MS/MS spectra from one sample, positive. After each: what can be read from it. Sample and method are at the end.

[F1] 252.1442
104.1070 81 C5H14NO+
132.1019 15 C6H14NO2+
228.9243 4
234.0968 7
234.1341 6 C10H20NO5+ (loss of H2O)
252.1443 100 C10H22NO6+ precursor
-> Tentative composition C10H22NO6+. It comes off at 0.6 min.

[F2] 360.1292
170.0451 73 C7H8NO4+
233.0811 37 C13H13O4+
251.0910 37 C13H15O5+
279.0867 71 C14H15O6+ (loss of CH7NO3)
297.0976 57 C14H17O7+ (loss of CH5NO2)
307.0811 48 C15H15O7+ (loss of 2 H2O + NH3)
307.1183 53
325.0923 100 C15H17O8+ (loss of H2O + NH3)
325.1283 49
343.0992 48
-> Composition C15H22NO9+; not identified further. It comes off at 2.6 min.

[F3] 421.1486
269.1177 31 C17H17O3+
297.1126 28 C18H17O4+
311.1285 31 C19H19O4+
329.1392 32 C19H21O5+ (loss of C2H4O4)
357.1331 41 C20H21O6+ (loss of CH2O2 + H2O)
375.1437 33 C20H23O7+ (loss of CH2O2)
385.1235 27
385.1719 27
403.1378 54 C21H23O8+ (loss of H2O)
421.1519 100 C21H25O9+ precursor
-> Composition C21H25O9+; not identified further. It comes off at 4.6 min.

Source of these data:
Source given for the study: environmental samples
Acquired on: Q Exactive
This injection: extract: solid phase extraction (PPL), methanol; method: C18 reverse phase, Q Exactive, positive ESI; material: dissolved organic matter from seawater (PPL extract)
Data set: Lab ETNP 2017 and 2018
